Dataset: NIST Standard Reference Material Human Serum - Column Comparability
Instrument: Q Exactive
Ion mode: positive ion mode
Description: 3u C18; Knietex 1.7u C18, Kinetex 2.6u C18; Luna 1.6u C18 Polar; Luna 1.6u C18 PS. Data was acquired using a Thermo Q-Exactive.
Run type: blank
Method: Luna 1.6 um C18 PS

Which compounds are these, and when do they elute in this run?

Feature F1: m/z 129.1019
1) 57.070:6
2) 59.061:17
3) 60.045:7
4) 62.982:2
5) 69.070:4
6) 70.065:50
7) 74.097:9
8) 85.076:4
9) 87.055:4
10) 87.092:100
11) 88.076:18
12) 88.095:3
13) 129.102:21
Fragments: 88.076 C4H10NO+, 87.092 C4H11N2+, 70.065 C4H8N+. C6H13N2O+; most likely C6H12N2O as [M+H]+. No structure assigned. (p = 0.97). RT = 344 s.
Ranked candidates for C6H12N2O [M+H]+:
0.11 N-butanimidoylacetamide, CCCC(=N)NC(C)=O
0.03 CCN=C(C)NC(C)=O (in silico)
0.86 something else

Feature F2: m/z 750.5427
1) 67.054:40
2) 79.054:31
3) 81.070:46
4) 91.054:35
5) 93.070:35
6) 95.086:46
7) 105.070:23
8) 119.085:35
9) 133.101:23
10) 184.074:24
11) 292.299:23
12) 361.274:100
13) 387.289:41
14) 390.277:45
Peaks explained: 390.277 C20H41NO4P+, 361.274 C23H37O3+, 95.086 C7H11+, 81.070 C6H9+. Composition C43H77NO7P+; not identified further. (p = 1.00). RT = 636 s

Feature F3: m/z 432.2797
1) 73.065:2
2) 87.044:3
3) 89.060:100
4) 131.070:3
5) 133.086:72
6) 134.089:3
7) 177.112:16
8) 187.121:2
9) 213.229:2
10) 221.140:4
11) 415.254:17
Fragments: 133.086 C6H13O3+, 89.060 C4H9O2+. [M+NH4]+ of C18H38O10: Nonaethylene glycol, OCCOCCOCCOCCOCCOCCOCCOCCOCCO, or an isomer much like it. (p = 0.94). RT = 601 s.
Ranked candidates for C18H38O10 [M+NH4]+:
0.44 Nonaethylene glycol, OCCOCCOCCOCCOCCOCCOCCOCCOCCO
0.56 something else

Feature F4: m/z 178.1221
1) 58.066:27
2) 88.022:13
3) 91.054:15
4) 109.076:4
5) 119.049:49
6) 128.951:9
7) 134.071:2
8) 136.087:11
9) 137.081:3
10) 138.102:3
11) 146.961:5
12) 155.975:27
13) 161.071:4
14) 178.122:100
Main product ions: 119.049 C8H7O+, 91.054 C7H7+, 58.066 C3H8N+. Composition C11H16NO+; not identified further. (p = 1.00). RT = 360 s.
Ranked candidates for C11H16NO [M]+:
0.23 trimethyl(phenacyl)azanium, C[N+](C)(C)CC(=O)c1ccccc1
0.18 (3-formylphenyl)methyl-trimethylazanium, C[N+](C)(C)Cc1cccc(C=O)c1
0.17 (2-formylphenyl)methyl-trimethylazanium, C[N+](C)(C)Cc1ccccc1C=O
0.04 (4-formylphenyl)methyl-trimethylazanium, C[N+](C)(C)Cc1ccc(C=O)cc1
0.38 something else

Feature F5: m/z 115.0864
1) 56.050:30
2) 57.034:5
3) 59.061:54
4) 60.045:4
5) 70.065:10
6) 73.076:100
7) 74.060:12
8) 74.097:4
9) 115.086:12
C5H11N2O+; most likely C5H10N2O as [M+H]+. No structure assigned. (p = 0.90). RT = 344 s.
Ranked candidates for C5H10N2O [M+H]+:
0.12 N-(1-aminopropylidene)acetamide, CCC(N)=NC(C)=O
0.05 N-ethanimidoyl-N-methylacetamide, CC(=N)N(C)C(C)=O
0.83 something else

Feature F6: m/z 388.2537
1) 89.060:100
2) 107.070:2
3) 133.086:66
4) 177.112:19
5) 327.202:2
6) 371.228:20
Main product ions: 133.086 C6H13O3+, 89.060 C4H9O2+. [M+NH4]+ of C16H34O9: Octaethylene glycol, OCCOCCOCCOCCOCCOCCOCCOCCO, or an isomer much like it. (p = 0.93). RT = 600 s.
Ranked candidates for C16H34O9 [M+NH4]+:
0.45 Octaethylene glycol, OCCOCCOCCOCCOCCOCCOCCOCCO
0.55 something else

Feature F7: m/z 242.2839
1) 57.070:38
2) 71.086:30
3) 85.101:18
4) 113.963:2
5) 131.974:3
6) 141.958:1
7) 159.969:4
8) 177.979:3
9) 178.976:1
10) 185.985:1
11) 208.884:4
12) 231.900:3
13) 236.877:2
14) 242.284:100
Fragments: 85.101 C6H13+, 71.086 C5H11+, 57.070 C4H9+. Composition C16H36N+; not identified further. (p = 1.00). RT = 620 s

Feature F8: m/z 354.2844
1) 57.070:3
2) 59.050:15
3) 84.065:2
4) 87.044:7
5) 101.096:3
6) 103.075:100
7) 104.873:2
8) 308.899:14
Peaks explained: 103.075 C5H11O2+, 59.050 C3H7O+. C17H40NO6+; most likely C17H36O6 as [M+NH4]+. No structure assigned. Likely class: Organooxygen compounds. (p = 0.92). RT = 633 s.
Ranked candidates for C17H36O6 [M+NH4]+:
0.24 CCCCOCCOCCOCOCCOCCOCCCC
0.76 something else

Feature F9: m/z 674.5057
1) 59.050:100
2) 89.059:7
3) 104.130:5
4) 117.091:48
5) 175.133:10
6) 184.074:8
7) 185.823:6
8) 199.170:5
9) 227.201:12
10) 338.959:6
Fragment formulas: 227.201 C14H27O2+, 199.170 C12H23O2+, 175.133 C9H19O3+, 117.091 C6H13O2+, 89.059 C4H9O2+, 59.050 C3H7O+. C33H68O12, seen as [M+NH4]+; assigned to PPG (11), CC(O)COC(C)COC(C)COC(C)COC(C)COC(C)COC(C)COC(C)COC(C)COC(C)COC(C)CO. (p = 0.90). RT = 632 s.
Ranked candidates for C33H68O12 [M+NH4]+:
0.90 PPG (11), CC(O)COC(C)COC(C)COC(C)COC(C)COC(C)COC(C)COC(C)COC(C)COC(C)COC(C)CO
0.10 something else

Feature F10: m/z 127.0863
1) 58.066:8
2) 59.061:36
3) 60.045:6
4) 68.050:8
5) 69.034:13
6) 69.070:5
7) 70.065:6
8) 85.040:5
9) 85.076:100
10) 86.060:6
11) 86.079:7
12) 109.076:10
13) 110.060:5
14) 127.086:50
Main product ions: 85.076 C4H9N2+, 69.034 C4H5O+, 59.061 C2H7N2+. Composition C6H11N2O+; not identified further. (p = 1.00). RT = 345 s

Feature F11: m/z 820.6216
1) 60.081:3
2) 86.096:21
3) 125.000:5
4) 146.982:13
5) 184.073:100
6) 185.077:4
Peaks explained: 184.073 C5H15NO4P+, 86.096 C5H12N+. C48H87NO7P+; most likely C48H86NO7P as [M+H]+. No structure assigned. (p = 0.92). RT = 627 s

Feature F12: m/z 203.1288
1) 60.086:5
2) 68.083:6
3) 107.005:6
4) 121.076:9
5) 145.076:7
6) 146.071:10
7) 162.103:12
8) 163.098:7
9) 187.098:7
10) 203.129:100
Main product ions: 187.098 C10H11N4+, 163.098 C8H11N4+, 162.103 C9H12N3+, 146.071 C8H8N3+, 145.076 C9H9N2+, 121.076 C7H9N2+. Composition C11H15N4+; not identified further. (p = 0.96). RT = 341 s

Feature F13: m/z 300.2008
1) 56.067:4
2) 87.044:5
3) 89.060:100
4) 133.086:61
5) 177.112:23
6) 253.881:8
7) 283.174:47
[M+NH4]+ of C12H26O7: Hexaethylene glycol, OCCOCCOCCOCCOCCOCCO, or an isomer much like it. (p = 0.94). RT = 595 s.
Ranked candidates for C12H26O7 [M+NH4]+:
0.47 Hexaethylene glycol, OCCOCCOCCOCCOCCOCCO
0.53 something else

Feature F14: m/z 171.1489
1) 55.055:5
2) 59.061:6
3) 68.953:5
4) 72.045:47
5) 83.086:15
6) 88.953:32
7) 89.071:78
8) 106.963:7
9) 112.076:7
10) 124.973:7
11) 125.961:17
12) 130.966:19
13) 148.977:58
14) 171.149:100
Fragment formulas: 112.076 C6H10NO+, 89.071 C3H9N2O+, 83.086 C6H11+, 72.045 C3H6NO+, 59.061 C2H7N2+, 55.055 C4H7+. Composition C9H19N2O+; not identified further. (p = 0.96). RT = 359 s.
Ranked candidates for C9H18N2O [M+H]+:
0.37 3-Cyclohexyl-1,1-dimethylurea, CN(C)C(=O)NC1CCCCC1
0.63 something else

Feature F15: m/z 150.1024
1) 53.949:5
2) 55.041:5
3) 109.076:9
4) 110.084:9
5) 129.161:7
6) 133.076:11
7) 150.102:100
Main product ions: 133.076 C8H9N2+, 109.076 C6H9N2+. Composition C8H12N3+; not identified further. (p = 0.99). RT = 320 s

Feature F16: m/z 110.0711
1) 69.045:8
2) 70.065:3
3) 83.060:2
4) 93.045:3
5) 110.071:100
Assigned ions: 70.065 C4H8N+, 69.045 C3H5N2+. Composition C5H8N3+; not identified further. (p = 1.00). RT = 346 s

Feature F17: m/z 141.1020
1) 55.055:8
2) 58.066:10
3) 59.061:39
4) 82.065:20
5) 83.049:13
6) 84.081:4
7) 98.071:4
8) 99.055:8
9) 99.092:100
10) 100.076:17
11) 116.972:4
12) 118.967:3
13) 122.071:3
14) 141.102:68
Main product ions: 100.076 C5H10NO+, 99.092 C5H11N2+, 82.065 C5H8N+, 59.061 C2H7N2+. Composition C7H13N2O+; not identified further. (p = 1.00). RT = 342 s

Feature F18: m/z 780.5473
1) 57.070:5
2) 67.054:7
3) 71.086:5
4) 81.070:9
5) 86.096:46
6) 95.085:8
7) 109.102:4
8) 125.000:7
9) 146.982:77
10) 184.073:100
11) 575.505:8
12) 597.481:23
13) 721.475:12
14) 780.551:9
Assigned ions: 146.982 C2H5NaO4P+, 86.096 C5H12N+. Composition C42H80NNaO8P+; not identified further. (p = 0.99). RT = 626 s

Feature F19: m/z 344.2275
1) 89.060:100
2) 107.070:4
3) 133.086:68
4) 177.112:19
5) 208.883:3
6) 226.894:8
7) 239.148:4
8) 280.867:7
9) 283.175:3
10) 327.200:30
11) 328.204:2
Peaks explained: 327.200 C14H31O8+, 239.148 C10H23O6+, 177.112 C8H17O4+, 133.086 C6H13O3+, 107.070 C4H11O3+, 89.060 C4H9O2+. [M+NH4]+ of C14H30O8: heptaethylene glycol, OCCOCCOCCOCCOCCOCCOCCO, or an isomer much like it. (p = 0.98). RT = 599 s.
Ranked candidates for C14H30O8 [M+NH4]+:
0.48 heptaethylene glycol, OCCOCCOCCOCCOCCOCCOCCO
0.52 something else

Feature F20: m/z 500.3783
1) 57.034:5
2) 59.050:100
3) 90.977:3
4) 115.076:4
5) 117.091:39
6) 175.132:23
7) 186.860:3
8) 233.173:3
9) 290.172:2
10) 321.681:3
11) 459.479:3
Peaks explained: 175.132 C9H19O3+, 117.091 C6H13O2+, 59.050 C3H7O+, 57.034 C3H5O+. [M+NH4]+ of C24H50O9: PPG (8), CC(O)COC(C)COC(C)COC(C)COC(C)COC(C)COC(C)COC(C)CO, or an isomer much like it. (p = 0.98). RT = 622 s.
Ranked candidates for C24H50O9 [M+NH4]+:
0.36 PPG (8), CC(O)COC(C)COC(C)COC(C)COC(C)COC(C)COC(C)COC(C)CO
0.06 CC(O)COC(C)COC(C)COC(C)COCC(C)OCC(C)OCC(C)OCC(C)O
0.58 something else

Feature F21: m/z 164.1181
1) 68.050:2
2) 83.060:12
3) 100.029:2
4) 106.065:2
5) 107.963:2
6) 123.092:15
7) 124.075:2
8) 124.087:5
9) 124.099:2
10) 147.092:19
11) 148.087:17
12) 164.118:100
Fragment formulas: 148.087 C8H10N3+, 147.092 C9H11N2+, 123.092 C7H11N2+. Composition C9H14N3+; not identified further. (p = 1.00). RT = 339 s

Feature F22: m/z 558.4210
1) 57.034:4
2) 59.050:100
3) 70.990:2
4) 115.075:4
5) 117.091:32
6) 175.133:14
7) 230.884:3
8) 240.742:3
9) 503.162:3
Fragments: 175.133 C9H19O3+, 117.091 C6H13O2+, 59.050 C3H7O+. [M+NH4]+ of C27H56O10: PPG (9), CC(O)COC(C)COC(C)COC(C)COC(C)COC(C)COC(C)COC(C)COC(C)CO, or an isomer much like it. (p = 0.93). RT = 625 s.
Ranked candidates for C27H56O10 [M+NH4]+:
0.49 PPG (9), CC(O)COC(C)COC(C)COC(C)COC(C)COC(C)COC(C)COC(C)COC(C)CO
0.51 something else
